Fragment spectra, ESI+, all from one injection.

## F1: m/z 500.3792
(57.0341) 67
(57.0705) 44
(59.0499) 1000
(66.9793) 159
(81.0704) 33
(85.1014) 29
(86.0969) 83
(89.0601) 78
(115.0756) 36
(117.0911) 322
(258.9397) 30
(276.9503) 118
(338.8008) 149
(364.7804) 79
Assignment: PPG (8), CC(O)COC(C)COC(C)COC(C)COC(C)COC(C)COC(C)COC(C)CO or a close isomer (C24H50O9, [M+NH4]+). Class: Organooxygen compounds. Confidence 0.93. Retention time: 17.3 min.
Peaks:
57.0341 = C3H5O+
57.0705 = C4H9+
59.0499 = C3H7O+
89.0601 = C4H9O2+
117.0911 = C6H13O2+
Structure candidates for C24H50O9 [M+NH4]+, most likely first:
PPG (8), CC(O)COC(C)COC(C)COC(C)COC(C)COC(C)COC(C)COC(C)CO, p=0.39
CC(O)COC(C)COC(C)COC(C)COCC(C)OCC(C)OCC(C)OCC(C)O, p=0.10
something else, p=0.51

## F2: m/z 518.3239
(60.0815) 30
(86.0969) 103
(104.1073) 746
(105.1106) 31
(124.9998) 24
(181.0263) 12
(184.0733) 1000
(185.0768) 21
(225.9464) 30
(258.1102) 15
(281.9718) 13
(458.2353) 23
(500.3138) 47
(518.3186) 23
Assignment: Level 3: LPC 18:3 | C26H48NO7P | [M+H]+. Retention time: 18.5 min.
Peaks:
86.0969 = C5H12N+
104.1073 = C5H14NO+
184.0733 = C5H15NO4P+
500.3138 = C26H47NO6P+ loss of H2O

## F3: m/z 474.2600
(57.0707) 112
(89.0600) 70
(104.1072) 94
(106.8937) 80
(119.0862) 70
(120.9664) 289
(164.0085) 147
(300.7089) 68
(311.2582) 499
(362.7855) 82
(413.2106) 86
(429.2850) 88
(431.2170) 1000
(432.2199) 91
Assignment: Lipid LPE 16:1 (C21H42NO7P, [M+Na]+); chains and positions are not fixed. Confidence 0.93. Retention time: 17.1 min.
Peaks:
57.0707 = C4H9+
89.0600 = C4H9O2+
104.1072 = C5H14NO+
119.0862 = C9H11+
164.0085 = C2H8NNaO4P+
311.2582 = C19H35O3+ loss of C2H7NNaO4P
431.2170 = C19H37NaO7P+ loss of C2H5N

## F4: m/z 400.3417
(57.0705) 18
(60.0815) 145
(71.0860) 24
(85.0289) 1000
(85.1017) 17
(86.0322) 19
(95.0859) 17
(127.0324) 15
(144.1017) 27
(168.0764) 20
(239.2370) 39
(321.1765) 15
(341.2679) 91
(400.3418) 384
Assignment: The ion is C23H46NO4+. Class: Fatty Acyls. Confidence 1.00. Retention time: 18.8 min.
Peaks:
60.0815 = C3H10N+
85.0289 = C4H5O2+
400.3418 = precursor

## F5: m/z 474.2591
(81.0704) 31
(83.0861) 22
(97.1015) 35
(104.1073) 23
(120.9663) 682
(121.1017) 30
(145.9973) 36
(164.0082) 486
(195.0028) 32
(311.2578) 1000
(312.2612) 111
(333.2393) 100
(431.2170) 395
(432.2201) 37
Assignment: Ion C21H42NNaO7P+, likely [M+Na]+ of C21H42NO7P; structure open. Class: Glycerophospholipids. Confidence 1.00. Retention time: 18.3 min.
Peaks:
164.0082 = C2H8NNaO4P+
311.2578 = C19H35O3+ loss of C2H7NNaO4P
431.2170 = C19H37NaO7P+ loss of C2H5N

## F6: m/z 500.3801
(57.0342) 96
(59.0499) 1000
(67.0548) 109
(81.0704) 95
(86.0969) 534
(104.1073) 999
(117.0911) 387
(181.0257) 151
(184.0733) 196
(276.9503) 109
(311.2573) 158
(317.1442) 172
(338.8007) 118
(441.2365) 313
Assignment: The ion is C24H54NO9+. Confidence 0.90. Retention time: 18.1 min.
Peaks:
57.0342 = C3H5O+
59.0499 = C3H7O+
67.0548 = C5H7+
81.0704 = C6H9+
117.0911 = C6H13O2+
184.0733 = C9H12O4+•

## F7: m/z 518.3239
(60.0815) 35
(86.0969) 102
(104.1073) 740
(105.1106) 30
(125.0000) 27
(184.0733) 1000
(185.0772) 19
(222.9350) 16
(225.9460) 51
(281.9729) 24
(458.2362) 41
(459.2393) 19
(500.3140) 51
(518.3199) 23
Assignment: Fragments are those of a lysophosphatidylcholine. Mass fits LPC 18:3, C26H48NO7P, as [M+H]+. Retention time: 18.6 min.
Peaks:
86.0969 = C5H12N+
104.1073 = C5H14NO+
184.0733 = C5H15NO4P+
500.3140 = C26H47NO6P+ loss of H2O
518.3199 = precursor

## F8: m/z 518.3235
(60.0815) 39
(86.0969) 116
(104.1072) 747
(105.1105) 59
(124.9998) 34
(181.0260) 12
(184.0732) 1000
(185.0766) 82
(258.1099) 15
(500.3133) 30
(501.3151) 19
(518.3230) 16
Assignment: [M+H]+ of LPC 18:3, C26H48NO7P (rule-based lipid annotation). Retention time: 18.3 min.
Peaks:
86.0969 = C5H12N+
104.1072 = C5H14NO+
184.0732 = C5H15NO4P+
518.3230 = precursor

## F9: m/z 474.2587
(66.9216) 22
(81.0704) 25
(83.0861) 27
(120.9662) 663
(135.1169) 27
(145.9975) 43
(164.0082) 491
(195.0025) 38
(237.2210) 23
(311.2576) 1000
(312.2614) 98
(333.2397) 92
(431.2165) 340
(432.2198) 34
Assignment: Ion C21H42NNaO7P+, likely [M+Na]+ of C21H42NO7P; structure open. Class: Glycerophospholipids. Confidence 1.00. Retention time: 17.8 min.
Peaks:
145.9975 = C2H6NNaO3P+
164.0082 = C2H8NNaO4P+
311.2576 = C17H36NaO3+ loss of C4H6NO4P
333.2397 = C19H34NaO3+ loss of C2H8NO4P

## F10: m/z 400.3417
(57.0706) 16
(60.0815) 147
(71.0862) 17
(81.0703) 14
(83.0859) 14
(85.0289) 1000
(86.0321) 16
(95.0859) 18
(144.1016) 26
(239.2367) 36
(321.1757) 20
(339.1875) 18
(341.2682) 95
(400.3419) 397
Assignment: The ion is C23H46NO4+. Class: Fatty Acyls. Confidence 1.00. Retention time: 18.7 min.
Peaks:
60.0815 = C3H10N+
85.0289 = C4H5O2+
400.3419 = precursor

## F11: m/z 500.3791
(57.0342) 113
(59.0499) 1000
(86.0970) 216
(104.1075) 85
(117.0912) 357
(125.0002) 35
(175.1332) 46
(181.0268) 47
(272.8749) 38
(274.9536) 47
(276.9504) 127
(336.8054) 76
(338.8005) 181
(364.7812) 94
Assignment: The ion is C24H54NO9+. Class: Organooxygen compounds. Confidence 0.98. Retention time: 17.2 min.
Peaks:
57.0342 = C3H5O+
59.0499 = C3H7O+
117.0912 = C6H13O2+
175.1332 = C9H19O3+

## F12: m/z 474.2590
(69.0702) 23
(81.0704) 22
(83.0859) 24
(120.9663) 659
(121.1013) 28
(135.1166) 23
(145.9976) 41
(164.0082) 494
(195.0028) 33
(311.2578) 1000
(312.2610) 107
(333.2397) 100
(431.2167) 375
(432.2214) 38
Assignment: Ion C21H42NNaO7P+, likely [M+Na]+ of C21H42NO7P; structure open. Class: Glycerophospholipids. Confidence 1.00. Retention time: 18.4 min.
Peaks:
145.9976 = C2H6NNaO3P+
164.0082 = C2H8NNaO4P+
311.2578 = C19H35O3+ loss of C2H7NNaO4P
431.2167 = C19H37NaO7P+ loss of C2H5N

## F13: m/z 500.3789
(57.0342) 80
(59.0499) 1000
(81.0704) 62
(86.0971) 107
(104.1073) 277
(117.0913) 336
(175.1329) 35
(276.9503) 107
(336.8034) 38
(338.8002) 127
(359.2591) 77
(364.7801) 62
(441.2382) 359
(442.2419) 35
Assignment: The ion is C24H54NO9+. Class: Organooxygen compounds. Confidence 0.94. Retention time: 17.6 min.
Peaks:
57.0342 = C3H5O+
59.0499 = C3H7O+
81.0704 = C6H9+
117.0913 = C6H13O2+

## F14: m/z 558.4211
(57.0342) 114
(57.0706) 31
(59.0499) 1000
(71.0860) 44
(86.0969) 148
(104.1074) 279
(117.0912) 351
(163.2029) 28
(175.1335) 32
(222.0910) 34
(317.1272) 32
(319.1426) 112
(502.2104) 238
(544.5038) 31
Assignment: The ion is C27H60NO10+. Class: Organooxygen compounds. Confidence 0.97. Retention time: 17.1 min.
Peaks:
57.0342 = C3H5O+
59.0499 = C3H7O+
71.0860 = C5H11+
117.0912 = C6H13O2+

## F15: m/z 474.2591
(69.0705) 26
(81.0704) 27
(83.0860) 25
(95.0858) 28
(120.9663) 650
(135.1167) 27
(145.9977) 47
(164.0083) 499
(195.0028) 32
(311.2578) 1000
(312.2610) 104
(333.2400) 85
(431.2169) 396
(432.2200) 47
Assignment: Ion C21H42NNaO7P+, likely [M+Na]+ of C21H42NO7P; structure open. Class: Glycerophospholipids. Confidence 1.00. Retention time: 18.7 min.
Peaks:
145.9977 = C2H6NNaO3P+
164.0083 = C2H8NNaO4P+
311.2578 = C19H35O3+ loss of C2H7NNaO4P
333.2400 = C19H34NaO3+ loss of C2H8NO4P
431.2169 = C19H37NaO7P+ loss of C2H5N

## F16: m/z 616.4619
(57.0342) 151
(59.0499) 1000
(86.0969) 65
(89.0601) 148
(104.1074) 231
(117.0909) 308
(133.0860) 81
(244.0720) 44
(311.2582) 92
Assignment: The ion is C30H66NO11+. Class: Organooxygen compounds. Confidence 0.96. Retention time: 17.6 min.
Peaks:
57.0342 = C3H5O+
59.0499 = C3H7O+
89.0601 = C4H9O2+
117.0909 = C6H13O2+
133.0860 = C6H13O3+
311.2582 = C19H35O3+

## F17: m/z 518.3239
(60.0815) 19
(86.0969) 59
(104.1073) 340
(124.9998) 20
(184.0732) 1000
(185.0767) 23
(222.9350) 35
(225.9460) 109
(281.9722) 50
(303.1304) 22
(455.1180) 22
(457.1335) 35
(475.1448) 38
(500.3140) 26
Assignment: lysophosphatidylcholine; LPC 18:3; C26H48NO7P; [M+H]+. Retention time: 17.6 min.
Peaks:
86.0969 = C5H12N+
104.1073 = C5H14NO+
184.0732 = C5H15NO4P+

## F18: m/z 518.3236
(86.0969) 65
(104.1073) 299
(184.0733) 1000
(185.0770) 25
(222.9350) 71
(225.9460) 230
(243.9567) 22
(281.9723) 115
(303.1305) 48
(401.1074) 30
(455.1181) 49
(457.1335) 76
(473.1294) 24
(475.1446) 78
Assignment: Level 3: LPC 18:3 | C26H48NO7P | [M+H]+. Retention time: 17.7 min.
Peaks:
86.0969 = C5H12N+
104.1073 = C5H14NO+
184.0733 = C5H15NO4P+

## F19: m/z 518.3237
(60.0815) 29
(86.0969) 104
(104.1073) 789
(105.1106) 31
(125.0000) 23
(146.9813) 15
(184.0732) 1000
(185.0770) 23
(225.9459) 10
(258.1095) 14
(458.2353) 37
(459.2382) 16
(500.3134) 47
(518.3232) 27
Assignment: LPC 18:3, C26H48NO7P, [M+H]+; lysophosphatidylcholine by its class-specific fragments. Retention time: 18.2 min.
Peaks:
86.0969 = C5H12N+
104.1073 = C5H14NO+
184.0732 = C5H15NO4P+
500.3134 = C26H47NO6P+ loss of H2O
518.3232 = precursor

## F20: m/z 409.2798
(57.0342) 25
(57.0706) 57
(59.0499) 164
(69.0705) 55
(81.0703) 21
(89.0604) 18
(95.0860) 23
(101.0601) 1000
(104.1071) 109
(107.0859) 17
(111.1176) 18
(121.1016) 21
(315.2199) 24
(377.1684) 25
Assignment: The ion is C20H41O8+. Confidence 0.92. Retention time: 18.5 min.
Peaks:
57.0706 = C4H9+
59.0499 = C3H7O+
69.0705 = C5H9+
101.0601 = C5H9O2+
Structure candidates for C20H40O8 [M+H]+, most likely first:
CC(=O)OCC(C)OCC(C)OCC(C)OCC(C)OCC(C)OCC(C)O (in silico), p=0.11
CC(=O)OC(C)COC(C)COC(C)COC(C)COC(C)COC(C)CO (in silico), p=0.08
something else, p=0.81

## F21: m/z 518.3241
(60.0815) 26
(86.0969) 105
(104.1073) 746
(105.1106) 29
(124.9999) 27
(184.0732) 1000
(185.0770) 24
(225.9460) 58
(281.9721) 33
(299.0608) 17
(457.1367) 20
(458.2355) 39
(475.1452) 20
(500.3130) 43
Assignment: Lipid: LPC 18:3 (C26H48NO7P, [M+H]+). Retention time: 18.7 min.
Peaks:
86.0969 = C5H12N+
104.1073 = C5H14NO+
184.0732 = C5H15NO4P+

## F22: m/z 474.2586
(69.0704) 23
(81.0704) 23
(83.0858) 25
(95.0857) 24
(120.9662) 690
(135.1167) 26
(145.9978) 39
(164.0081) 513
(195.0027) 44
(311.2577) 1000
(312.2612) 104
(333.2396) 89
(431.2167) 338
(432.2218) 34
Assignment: Ion C21H42NNaO7P+, likely [M+Na]+ of C21H42NO7P; structure open. Class: Glycerophospholipids. Confidence 1.00. Retention time: 17.9 min.
Peaks:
164.0081 = C2H8NNaO4P+
195.0027 = C3H9NaO6P+
311.2577 = C17H36NaO3+ loss of C4H6NO4P
431.2167 = C19H37NaO7P+ loss of C2H5N

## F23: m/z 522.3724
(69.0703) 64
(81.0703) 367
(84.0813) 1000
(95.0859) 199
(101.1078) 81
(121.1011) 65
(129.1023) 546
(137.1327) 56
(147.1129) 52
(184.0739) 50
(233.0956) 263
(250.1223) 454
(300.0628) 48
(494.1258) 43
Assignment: Ion C29H52N3O3S+, likely [M+H]+ of C29H51N3O3S; structure open. Confidence 0.90. Retention time: 17.4 min.
Peaks:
69.0703 = C5H9+
81.0703 = C6H9+
84.0813 = C5H10N+
95.0859 = C7H11+
101.1078 = C5H13N2+
121.1011 = C9H13+
129.1023 = C6H13N2O+
137.1327 = C10H17+
147.1129 = C6H15N2O2+
233.0956 = C9H17N2O3S+
250.1223 = C9H20N3O3S+
Structure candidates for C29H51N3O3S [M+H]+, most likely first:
CC(C)=CCCC(C)=CCCC(C)=CCCC(C)=CCSCC(NC(=O)C(N)CCCCN)C(=O)O (in silico), p=0.22
something else, p=0.78

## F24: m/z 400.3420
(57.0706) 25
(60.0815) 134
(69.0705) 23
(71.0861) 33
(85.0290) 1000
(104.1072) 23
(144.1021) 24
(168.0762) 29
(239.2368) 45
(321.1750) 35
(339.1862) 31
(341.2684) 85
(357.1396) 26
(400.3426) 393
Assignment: The ion is C23H46NO4+. Class: Fatty Acyls. Confidence 1.00. Retention time: 18.5 min.
Peaks:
60.0815 = C3H10N+
85.0290 = C4H5O2+
239.2368 = C16H31O+ loss of C7H15NO3
341.2684 = C20H37O4+ loss of C3H9N
400.3426 = precursor

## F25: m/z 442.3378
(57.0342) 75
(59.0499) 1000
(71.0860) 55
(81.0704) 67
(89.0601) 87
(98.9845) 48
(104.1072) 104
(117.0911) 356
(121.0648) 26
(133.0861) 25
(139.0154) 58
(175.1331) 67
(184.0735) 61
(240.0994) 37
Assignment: PPG (7), CC(O)COC(C)COC(C)COC(C)COC(C)COC(C)COC(C)CO or a close isomer (C21H44O8, [M+NH4]+). Class: Organooxygen compounds. Confidence 0.90. Retention time: 18.5 min.
Peaks:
57.0342 = C3H5O+
59.0499 = C3H7O+
71.0860 = C5H11+
81.0704 = C6H9+
89.0601 = C4H9O2+
117.0911 = C6H13O2+
175.1331 = C9H19O3+
Structure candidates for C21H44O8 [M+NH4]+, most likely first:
PPG (7), CC(O)COC(C)COC(C)COC(C)COC(C)COC(C)COC(C)CO, p=0.33
CC(O)COCC(C)OCC(C)OCC(C)OCC(C)OCC(C)OCC(C)O, p=0.06
something else, p=0.61

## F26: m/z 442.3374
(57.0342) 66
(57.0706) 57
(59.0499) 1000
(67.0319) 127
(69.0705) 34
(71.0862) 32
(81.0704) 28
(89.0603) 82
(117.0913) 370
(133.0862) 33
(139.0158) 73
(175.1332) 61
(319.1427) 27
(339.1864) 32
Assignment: PPG (7), CC(O)COC(C)COC(C)COC(C)COC(C)COC(C)COC(C)CO or a close isomer (C21H44O8, [M+NH4]+). Class: Organooxygen compounds. Confidence 0.91. Retention time: 17.9 min.
Peaks:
57.0342 = C3H5O+
57.0706 = C4H9+
59.0499 = C3H7O+
89.0603 = C4H9O2+
117.0913 = C6H13O2+
175.1332 = C9H19O3+
Structure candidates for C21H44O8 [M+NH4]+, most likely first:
PPG (7), CC(O)COC(C)COC(C)COC(C)COC(C)COC(C)COC(C)CO, p=0.33
CC(O)COCC(C)OCC(C)OCC(C)OCC(C)OCC(C)OCC(C)O, p=0.06
something else, p=0.61

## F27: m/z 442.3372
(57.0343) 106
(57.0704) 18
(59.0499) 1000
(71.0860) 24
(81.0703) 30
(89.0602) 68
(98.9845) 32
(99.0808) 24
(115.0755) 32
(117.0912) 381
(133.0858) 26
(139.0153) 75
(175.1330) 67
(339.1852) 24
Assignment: PPG (7), CC(O)COC(C)COC(C)COC(C)COC(C)COC(C)COC(C)CO or a close isomer (C21H44O8, [M+NH4]+). Class: Organooxygen compounds. Confidence 0.92. Retention time: 17.5 min.
Peaks:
57.0343 = C3H5O+
59.0499 = C3H7O+
89.0602 = C4H9O2+
117.0912 = C6H13O2+
175.1330 = C9H19O3+
Structure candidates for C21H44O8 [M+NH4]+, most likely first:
PPG (7), CC(O)COC(C)COC(C)COC(C)COC(C)COC(C)COC(C)CO, p=0.33
CC(O)COCC(C)OCC(C)OCC(C)OCC(C)OCC(C)OCC(C)O, p=0.06
something else, p=0.61

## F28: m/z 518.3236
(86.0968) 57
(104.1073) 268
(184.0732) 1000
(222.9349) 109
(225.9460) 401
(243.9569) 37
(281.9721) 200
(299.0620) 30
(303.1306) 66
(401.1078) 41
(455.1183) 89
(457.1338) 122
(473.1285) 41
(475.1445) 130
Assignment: LPC 18:3, C26H48NO7P, [M+H]+; lysophosphatidylcholine by its class-specific fragments. Retention time: 17.8 min.
Peaks:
86.0968 = C5H12N+
104.1073 = C5H14NO+
184.0732 = C5H15NO4P+

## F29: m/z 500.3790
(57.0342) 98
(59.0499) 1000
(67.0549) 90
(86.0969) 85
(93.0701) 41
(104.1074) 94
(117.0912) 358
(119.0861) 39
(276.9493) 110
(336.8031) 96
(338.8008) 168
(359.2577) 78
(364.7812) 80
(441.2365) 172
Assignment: PPG (8), CC(O)COC(C)COC(C)COC(C)COC(C)COC(C)COC(C)COC(C)CO or a close isomer (C24H50O9, [M+NH4]+). Class: Organooxygen compounds. Confidence 0.93. Retention time: 17.5 min.
Peaks:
57.0342 = C3H5O+
59.0499 = C3H7O+
67.0549 = C5H7+
93.0701 = C7H9+
117.0912 = C6H13O2+
Structure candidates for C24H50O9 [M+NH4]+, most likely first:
PPG (8), CC(O)COC(C)COC(C)COC(C)COC(C)COC(C)COC(C)COC(C)CO, p=0.39
CC(O)COC(C)COC(C)COC(C)COCC(C)OCC(C)OCC(C)OCC(C)O, p=0.10
something else, p=0.51

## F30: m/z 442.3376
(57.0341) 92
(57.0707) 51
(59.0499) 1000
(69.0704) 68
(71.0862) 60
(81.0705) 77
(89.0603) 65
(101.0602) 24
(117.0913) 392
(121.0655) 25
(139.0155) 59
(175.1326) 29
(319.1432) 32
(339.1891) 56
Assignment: PPG (7), CC(O)COC(C)COC(C)COC(C)COC(C)COC(C)COC(C)CO or a close isomer (C21H44O8, [M+NH4]+). Class: Organooxygen compounds. Confidence 0.91. Retention time: 17.8 min.
Peaks:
57.0341 = C3H5O+
57.0707 = C4H9+
59.0499 = C3H7O+
69.0704 = C5H9+
71.0862 = C5H11+
81.0705 = C6H9+
89.0603 = C4H9O2+
117.0913 = C6H13O2+
Structure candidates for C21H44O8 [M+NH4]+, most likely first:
PPG (7), CC(O)COC(C)COC(C)COC(C)COC(C)COC(C)COC(C)CO, p=0.33
CC(O)COCC(C)OCC(C)OCC(C)OCC(C)OCC(C)OCC(C)O, p=0.06
something else, p=0.61

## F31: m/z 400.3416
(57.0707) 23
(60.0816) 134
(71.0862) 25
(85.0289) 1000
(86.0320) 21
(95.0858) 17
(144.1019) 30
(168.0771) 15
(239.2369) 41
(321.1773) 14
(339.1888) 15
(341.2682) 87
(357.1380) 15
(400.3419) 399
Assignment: The ion is C23H46NO4+. Class: Fatty Acyls. Confidence 1.00. Retention time: 18.6 min.
Peaks:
60.0816 = C3H10N+
85.0289 = C4H5O2+
239.2369 = C16H31O+ loss of C7H15NO3
400.3419 = precursor

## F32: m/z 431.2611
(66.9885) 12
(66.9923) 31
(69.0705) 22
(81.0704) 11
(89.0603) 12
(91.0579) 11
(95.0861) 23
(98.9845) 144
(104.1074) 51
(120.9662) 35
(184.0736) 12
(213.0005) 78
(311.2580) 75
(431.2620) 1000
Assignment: The ion is C20H40NaO8+. Another ion of the same compound would help confirm this. Confidence 0.91. Retention time: 18.4 min.
Peaks:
69.0705 = C5H9+
81.0704 = C6H9+
89.0603 = C4H9O2+
95.0861 = C7H11+
311.2580 = C19H35O3+ loss of CH5NaO5
431.2620 = precursor

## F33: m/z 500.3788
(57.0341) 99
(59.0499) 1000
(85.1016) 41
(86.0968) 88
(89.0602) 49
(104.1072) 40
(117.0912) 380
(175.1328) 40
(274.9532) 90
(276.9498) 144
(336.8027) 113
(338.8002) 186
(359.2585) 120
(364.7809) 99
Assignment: PPG (8), CC(O)COC(C)COC(C)COC(C)COC(C)COC(C)COC(C)COC(C)CO or a close isomer (C24H50O9, [M+NH4]+). Class: Organooxygen compounds. Confidence 0.95. Retention time: 17.4 min.
Peaks:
57.0341 = C3H5O+
59.0499 = C3H7O+
85.1016 = C6H13+
89.0602 = C4H9O2+
117.0912 = C6H13O2+
Structure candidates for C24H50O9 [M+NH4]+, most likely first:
PPG (8), CC(O)COC(C)COC(C)COC(C)COC(C)COC(C)COC(C)COC(C)CO, p=0.39
CC(O)COC(C)COC(C)COC(C)COCC(C)OCC(C)OCC(C)OCC(C)O, p=0.10
something else, p=0.51

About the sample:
Organism: Bathymodiolus puteoserpentis
Acquired on: Q Exactive
Preparation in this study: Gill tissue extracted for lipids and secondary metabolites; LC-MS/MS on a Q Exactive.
Material: gill tissue
Title: Bathymodiolus comp
